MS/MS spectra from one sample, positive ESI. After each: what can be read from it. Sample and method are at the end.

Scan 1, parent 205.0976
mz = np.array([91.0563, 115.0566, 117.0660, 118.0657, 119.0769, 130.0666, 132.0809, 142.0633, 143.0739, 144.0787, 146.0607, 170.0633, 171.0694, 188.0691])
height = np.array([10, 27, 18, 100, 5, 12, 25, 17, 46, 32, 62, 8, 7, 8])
ion = ["C7H7+ loss of C4H6N2O2", "", "C4H9N2O2+ loss of C7H4", "C8H8N+ (*c1c[nH]c2ccccc12)", "", "C9H8N+ indolylmethyl (quinolinium)", "C9H10N+ (*Cc1c[nH]c2ccccc12)", "", "", "", "C9H8NO+ loss of C2H5NO", "", "", "C11H10NO2+ loss of NH3"]
Call: Neutral formula C11H12N2O2 ([M+H]+); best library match Tryptophan, SMILES c1(CC(N)C(=O)O)c[nH]c2ccccc12. Compound class: Indoles and derivatives. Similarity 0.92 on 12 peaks. tR 61 s.

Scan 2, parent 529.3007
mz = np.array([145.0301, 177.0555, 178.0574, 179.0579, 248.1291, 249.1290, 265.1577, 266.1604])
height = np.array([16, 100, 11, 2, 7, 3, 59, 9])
ion = ["C9H5O2+", "C10H9O3+", "", "", "C14H18NO3+", "", "", ""]
Call: Composition C28H41N4O6+; not identified further. Likely class: Cinnamic acids and derivatives. tR 69 s.

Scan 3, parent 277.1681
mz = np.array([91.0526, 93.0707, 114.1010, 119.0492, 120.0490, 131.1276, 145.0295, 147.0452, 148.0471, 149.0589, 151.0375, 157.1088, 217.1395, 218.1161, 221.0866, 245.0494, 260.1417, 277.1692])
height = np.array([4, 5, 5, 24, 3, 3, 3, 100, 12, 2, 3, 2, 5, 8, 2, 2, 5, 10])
ion = ["", "", "", "C8H7O+ (*C=Cc1ccc(O)cc1)", "", "", "", "C9H7O2+ coumaroyl acylium", "", "", "", "", "", "", "", "", "C14H18N3O2+ loss of NH3", "C14H21N4O2+ (precursor)"]
Call: Putatively Coumaroyl agmatine (C14H20N4O2, [M+H]+): O=C(C=Cc1ccc(O)cc1)NCCCCN=C(N)N. Compound class: Phenylpropanoids and polyketides > Cinnamic acids and derivatives. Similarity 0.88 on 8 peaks. tR 80 s.

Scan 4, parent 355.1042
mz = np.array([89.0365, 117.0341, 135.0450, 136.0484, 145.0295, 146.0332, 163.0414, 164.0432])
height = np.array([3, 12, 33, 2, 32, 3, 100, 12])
ion = ["", "C8H5O+", "C8H7O2+", "", "C9H5O2+", "", "C9H7O3+ loss of C7H12O6", ""]
Call: Neutral formula C16H18O9 ([M+H]+); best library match Chlorogenic Acid, SMILES O=C(C=Cc1ccc(O)c(O)c1)OC1CC(O)(C(=O)O)CC(O)C1O. The isomer Cryptochlorogenic acid (O=C(C=Cc1ccc(O)c(O)c1)OC1C(O)CC(O)(C(=O)O)CC1O) fits about as well. Compound class: Organic oxygen compounds / Organooxygen compounds. tR 92 s.

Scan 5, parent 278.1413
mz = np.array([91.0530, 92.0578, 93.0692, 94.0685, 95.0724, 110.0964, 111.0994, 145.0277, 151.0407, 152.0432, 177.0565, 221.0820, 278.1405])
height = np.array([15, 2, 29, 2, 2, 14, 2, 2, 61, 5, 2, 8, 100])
ion = ["C7H7+ loss of C8H13NO4", "", "C7H9+ loss of C8H11NO4", "", "", "C7H12N+ (*C1CC2CCC(C1)N2)", "", "", "C8H7O3+ (*C(=O)c1ccc(O)c(OC)c1)", "", "", "", "C15H20NO4+ (precursor)"]
Call: Level 2: Convolidine | C15H19NO4 | [M+H]+ | COc1cc(C(=O)OC2CC3CCC(C2)N3)ccc1O. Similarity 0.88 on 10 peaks. tR 104 s.

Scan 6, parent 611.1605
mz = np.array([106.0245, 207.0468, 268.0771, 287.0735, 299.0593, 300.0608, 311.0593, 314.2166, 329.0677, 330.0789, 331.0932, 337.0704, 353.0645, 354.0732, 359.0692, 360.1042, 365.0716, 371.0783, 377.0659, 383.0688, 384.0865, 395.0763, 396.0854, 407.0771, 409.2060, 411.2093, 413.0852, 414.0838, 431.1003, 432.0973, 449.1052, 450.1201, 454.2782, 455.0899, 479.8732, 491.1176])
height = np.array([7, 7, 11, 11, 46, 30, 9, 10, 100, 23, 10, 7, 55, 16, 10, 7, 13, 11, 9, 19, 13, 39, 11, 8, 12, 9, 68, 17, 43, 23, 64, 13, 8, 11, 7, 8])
ion = ["", "", "", "C19H11O3+", "", "", "", "", "C17H13O7+", "", "", "C19H13O6+", "C19H13O7+", "", "", "", "C13H17O12+", "C19H15O8+", "", "C9H19O16+", "", "", "", "", "", "", "C21H17O9+ loss of C6H14O7", "", "C21H19O10+ loss of C6H12O6", "", "C21H21O11+ loss of C6H10O5", "", "", "", "", "C23H23O12+ loss of C4H8O4"]
Call: Composition C27H31O16+; not identified further. tR 106 s.

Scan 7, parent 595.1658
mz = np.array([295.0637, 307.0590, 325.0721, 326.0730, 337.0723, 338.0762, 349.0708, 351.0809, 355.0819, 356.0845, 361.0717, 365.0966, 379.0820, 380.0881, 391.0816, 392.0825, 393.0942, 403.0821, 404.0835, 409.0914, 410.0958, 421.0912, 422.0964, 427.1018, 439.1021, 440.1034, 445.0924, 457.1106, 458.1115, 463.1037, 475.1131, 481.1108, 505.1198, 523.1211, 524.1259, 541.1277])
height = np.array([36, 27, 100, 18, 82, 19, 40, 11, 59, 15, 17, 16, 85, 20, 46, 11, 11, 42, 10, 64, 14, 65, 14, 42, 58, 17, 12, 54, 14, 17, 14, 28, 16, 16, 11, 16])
ion = ["", "", "C18H13O6+", "", "C19H13O6+", "", "", "C9H19O14+", "C19H15O7+", "", "", "C10H21O14+", "", "", "", "", "", "", "", "", "", "", "", "C22H19O9+ loss of C5H12O6", "", "", "C25H17O8+ loss of C2H14O7", "C23H21O10+ loss of C4H10O5", "", "C25H19O9+ loss of C2H12O6", "", "C25H21O10+ loss of C2H10O5", "", "C27H23O11+ loss of H8O4", "", ""]
Call: Neutral formula C27H30O15 ([M+H]+); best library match Vicenin 2, SMILES O=c1cc(-c2ccc(O)cc2)oc2c(C3OC(CO)C(O)C(O)C3O)c(O)c(C3OC(CO)C(O)C(O)C3O)c(O)c12. Could also be 5,7-dihydroxy-3-(4-hydroxyphenyl)-6,8-bis[3,4,5-trihydroxy-6-(hydroxymethyl)oxan-2-yl]chromen-4-one (O=c1c(-c2ccc(O)cc2)coc2c(C3OC(CO)C(O)C(O)C3O)c(O)c(C3OC(CO)C(O)C(O)C3O)c(O)c12). Compound class: Phenylpropanoids and polyketides > Flavonoids. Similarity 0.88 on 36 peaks. tR 111 s.

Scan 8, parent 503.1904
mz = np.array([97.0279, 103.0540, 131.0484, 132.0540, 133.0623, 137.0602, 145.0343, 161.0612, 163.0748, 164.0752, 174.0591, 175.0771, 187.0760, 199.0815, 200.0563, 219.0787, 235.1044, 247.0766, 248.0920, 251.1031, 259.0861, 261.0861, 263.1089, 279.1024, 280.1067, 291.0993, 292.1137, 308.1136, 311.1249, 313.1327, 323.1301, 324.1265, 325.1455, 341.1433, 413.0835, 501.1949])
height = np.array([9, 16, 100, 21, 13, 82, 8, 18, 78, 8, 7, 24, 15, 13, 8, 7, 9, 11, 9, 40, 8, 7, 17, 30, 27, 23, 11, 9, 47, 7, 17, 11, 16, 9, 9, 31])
ion = ["C5H5O2+", "C8H7+", "C9H7O+", "", "", "C8H9O2+", "", "C10H9O2+", "C10H11O2+", "", "", "C11H11O2+", "C12H11O2+", "C6H15O7+", "", "C16H11O+", "", "C17H11O2+", "", "", "", "", "C18H15O2+", "C18H15O3+", "", "C19H15O3+", "", "", "", "C15H21O7+ loss of C11H10O3", "C20H19O4+ loss of C6H12O6", "", "C20H21O4+ loss of C6H10O6", "", "", ""]
Call: Composition C26H31O10+; not identified further. tR 120 s.

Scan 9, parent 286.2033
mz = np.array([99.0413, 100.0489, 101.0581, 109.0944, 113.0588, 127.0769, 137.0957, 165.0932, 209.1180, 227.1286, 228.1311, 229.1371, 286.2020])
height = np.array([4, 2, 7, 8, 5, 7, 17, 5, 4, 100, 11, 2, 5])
ion = ["", "", "", "", "C6H9O2+ loss of C9H19NO2", "C7H11O2+ loss of C8H17NO2", "C9H13O+ loss of C6H15NO3", "", "", "C12H19O4+ loss of C3H9N", "", "", "C15H28NO4+ (precursor)"]
Call: Composition C15H28NO4+; not identified further. tR 129 s.

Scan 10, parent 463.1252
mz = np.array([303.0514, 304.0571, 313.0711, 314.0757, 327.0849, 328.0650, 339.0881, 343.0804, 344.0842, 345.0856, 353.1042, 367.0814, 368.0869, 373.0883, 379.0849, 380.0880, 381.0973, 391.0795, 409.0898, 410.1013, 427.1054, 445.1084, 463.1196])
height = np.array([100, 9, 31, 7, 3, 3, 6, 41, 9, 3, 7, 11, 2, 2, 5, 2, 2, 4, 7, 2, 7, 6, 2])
ion = ["C15H11O7+ loss of C7H12O4", "", "C17H13O6+ loss of C5H10O5", "", "", "", "C19H15O6+ loss of C3H8O5", "C18H15O7+ loss of C4H8O4", "", "", "C20H17O6+ loss of C2H6O5", "C20H15O7+ loss of C2H8O4", "", "", "C21H15O7+ loss of CH8O4", "", "", "C22H15O7+ loss of H8O4", "C22H17O8+ loss of 3 H2O", "", "C22H19O9+ loss of 2 H2O", "", ""]
Call: Composition C22H23O11+; not identified further. tR 138 s.

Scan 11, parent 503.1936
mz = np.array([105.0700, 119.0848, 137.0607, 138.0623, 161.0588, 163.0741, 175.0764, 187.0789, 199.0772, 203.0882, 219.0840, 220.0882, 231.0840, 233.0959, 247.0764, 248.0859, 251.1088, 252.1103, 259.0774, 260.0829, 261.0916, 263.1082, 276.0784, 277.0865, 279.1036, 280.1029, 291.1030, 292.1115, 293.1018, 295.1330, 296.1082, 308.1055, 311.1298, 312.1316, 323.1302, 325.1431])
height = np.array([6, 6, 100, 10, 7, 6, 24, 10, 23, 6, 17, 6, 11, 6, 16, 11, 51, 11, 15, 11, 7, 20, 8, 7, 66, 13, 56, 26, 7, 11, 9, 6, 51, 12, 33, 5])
ion = ["C8H9+", "", "C8H9O2+", "", "C10H9O2+", "", "C11H11O2+", "", "C13H11O2+", "C16H11+", "", "", "C17H11O+", "", "C17H11O2+", "", "C17H15O2+", "", "C18H11O2+", "", "", "C18H15O2+", "", "C18H13O3+", "C18H15O3+", "", "C19H15O3+", "", "", "C19H19O3+", "", "", "C19H19O4+ loss of C7H12O6", "", "C20H19O4+ loss of C6H12O6", ""]
Call: [M+H-H2O]+, C26H32O11, COc1cc(C2Oc3c(OC)cc(C=CCO)cc3C2CO)ccc1OC1OC(CO)C(O)C(O)C1O, Dehydrodiconiferyl alcohol 4-O-beta-D-glucopyranoside [level 2] A positional isomer or stereoisomer could give the same spectrum. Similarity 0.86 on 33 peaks. tR 147 s.

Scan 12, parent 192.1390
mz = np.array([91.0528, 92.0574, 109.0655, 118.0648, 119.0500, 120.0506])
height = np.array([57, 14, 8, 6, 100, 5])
ion = ["C7H7+ loss of C5H11NO", "", "C7H9O+ loss of C5H9N", "C8H8N+ loss of C4H10O", "C8H7O+ loss of C4H11N", ""]
Call: Composition C12H18NO+; not identified further. Likely class: Benzene and substituted derivatives. tR 211 s.

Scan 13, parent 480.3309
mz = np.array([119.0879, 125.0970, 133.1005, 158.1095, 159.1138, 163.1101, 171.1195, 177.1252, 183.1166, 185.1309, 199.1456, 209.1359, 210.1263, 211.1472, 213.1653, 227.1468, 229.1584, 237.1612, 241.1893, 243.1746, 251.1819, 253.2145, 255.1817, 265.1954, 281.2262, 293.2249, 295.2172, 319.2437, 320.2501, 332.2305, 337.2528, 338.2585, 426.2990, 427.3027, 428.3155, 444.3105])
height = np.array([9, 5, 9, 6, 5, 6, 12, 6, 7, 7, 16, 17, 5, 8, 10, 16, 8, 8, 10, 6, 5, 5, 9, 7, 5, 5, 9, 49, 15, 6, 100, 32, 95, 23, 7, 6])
ion = ["", "", "C10H13+", "", "", "", "C13H15+", "", "C14H15+", "", "", "", "", "C16H19+", "C16H21+", "", "C16H21O+", "", "", "C17H23O+", "", "", "", "", "", "", "", "C24H31+ loss of C3H15NO6", "", "", "C24H33O+ loss of C3H13NO5", "", "", "", "", "C27H42NO4+ loss of 2 H2O"]
Call: C27H45NO6, [M+H]+: Ala-CA or an isomer (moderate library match). CC(NC(=O)CCC(C)C1CCC2C3C(O)CC4CC(O)CCC4(C)C3CC(O)C12C)C(=O)O. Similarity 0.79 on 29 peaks. tR 232 s.

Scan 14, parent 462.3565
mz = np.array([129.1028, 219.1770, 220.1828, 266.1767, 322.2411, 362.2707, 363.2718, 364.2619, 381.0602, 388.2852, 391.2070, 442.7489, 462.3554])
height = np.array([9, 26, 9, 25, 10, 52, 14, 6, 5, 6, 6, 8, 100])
ion = ["", "C15H23O+", "", "C15H24NO3+ loss of C13H24O", "C19H32NO3+ loss of C9H16O", "C22H36NO3+ loss of C6H12O", "", "", "", "C24H38NO3+ loss of C4H10O", "", "", "C28H48NO4+ (precursor)"]
Call: C28H48NO4+; most likely C28H47NO4 as [M+H]+. No structure assigned. tR 251 s.
Ranked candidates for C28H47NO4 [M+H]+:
  CC(C)(C)c1cc(CCC(=O)OCCN2C(C)(C)CC(O)CC2(C)C)cc(C(C)(C)C)c1O (in silico), p=21%
  CC(C)(C)c1cc(CCC(=O)OC2CC(C)(C)N(CCO)C(C)(C)C2)cc(C(C)(C)C)c1O, p=4%
  CCCCc1cc(CCC(=O)OCCN2C(C)(C)CC(O)CC2(C)C)cc(CCCC)c1O, p=4%
  not listed, p=71%

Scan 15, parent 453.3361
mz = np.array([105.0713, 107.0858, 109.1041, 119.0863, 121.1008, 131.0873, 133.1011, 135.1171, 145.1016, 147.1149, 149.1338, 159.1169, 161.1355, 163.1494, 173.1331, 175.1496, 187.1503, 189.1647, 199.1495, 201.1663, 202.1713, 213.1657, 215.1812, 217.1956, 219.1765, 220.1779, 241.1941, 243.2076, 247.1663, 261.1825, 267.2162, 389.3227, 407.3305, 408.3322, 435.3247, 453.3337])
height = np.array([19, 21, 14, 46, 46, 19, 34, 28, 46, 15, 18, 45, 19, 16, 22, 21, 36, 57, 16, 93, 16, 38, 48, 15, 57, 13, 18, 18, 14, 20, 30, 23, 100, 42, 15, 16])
ion = ["C8H9+", "C8H11+", "", "C9H11+", "C9H13+", "C10H11+", "C10H13+", "C10H15+", "C11H13+", "", "C11H17+", "C12H15+", "", "C12H19+", "C13H17+", "C13H19+", "C14H19+", "C14H21+", "C15H19+", "C15H21+", "", "C16H21+", "C16H23+", "C16H25+", "C15H23O+", "", "C18H25+", "", "", "", "", "C29H41+ loss of CH2O2 + H2O", "C29H43O+ loss of CH2O2", "", "C30H43O2+ loss of H2O", "C30H45O3+ (precursor)"]
Call: Composition C30H45O3+; not identified further. tR 262 s.

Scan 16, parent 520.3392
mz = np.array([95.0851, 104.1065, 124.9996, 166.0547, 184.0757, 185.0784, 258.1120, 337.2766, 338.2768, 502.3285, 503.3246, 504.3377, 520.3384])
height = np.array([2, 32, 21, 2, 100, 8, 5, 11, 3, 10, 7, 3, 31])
ion = ["", "C5H14NO+", "C2H6O4P+", "", "", "", "", "C21H37O3+ loss of C5H14NO4P", "", "C26H49NO6P+ loss of H2O", "", "", "C26H51NO7P+ (precursor)"]
Call: Fragments are those of a lysophosphatidylcholine. Mass fits LPC 18:2, C26H50NO7P, as [M+H]+. tR 301 s.

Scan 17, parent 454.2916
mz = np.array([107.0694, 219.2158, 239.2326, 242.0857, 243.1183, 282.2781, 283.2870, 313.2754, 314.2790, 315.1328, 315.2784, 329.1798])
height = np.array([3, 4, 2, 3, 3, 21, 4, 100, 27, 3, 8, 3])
ion = ["", "", "", "", "", "C18H36NO+ loss of C3H9O6P", "", "C19H37O3+ loss of C2H8NO4P", "", "", "", ""]
Call: [M+H]+ of LPE 16:0, C21H44NO7P (rule-based lipid annotation). tR 310 s.

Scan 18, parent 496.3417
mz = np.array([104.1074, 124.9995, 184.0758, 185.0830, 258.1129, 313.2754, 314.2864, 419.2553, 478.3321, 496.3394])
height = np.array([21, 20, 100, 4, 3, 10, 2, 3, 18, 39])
ion = ["C5H14NO+", "C2H6O4P+", "", "C9H13O4+", "", "C19H37O3+ loss of C5H14NO4P", "", "", "C24H49NO6P+ loss of H2O", "C24H51NO7P+ (precursor)"]
Call: LPC 16:0, C24H50NO7P, [M+H]+; lysophosphatidylcholine by its class-specific fragments. tR 313 s.

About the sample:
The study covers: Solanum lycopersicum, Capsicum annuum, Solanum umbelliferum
Instrument: micrOTOF-Q II
Study design: Untargeted LC-MS/MS metabolomics of dissected aerial tissues of nightshade plants (tomato, pepper, bluewitch nightshade) to map metabolite distribution across plant parts for 3D ion maps. Tissue types such as leaf, stem, flower and fruit are compared.
Extract: ethyl acetate:methanol:water 2:2:1
Material: stem
Data set: 3D Nightshades MTQ
MassIVE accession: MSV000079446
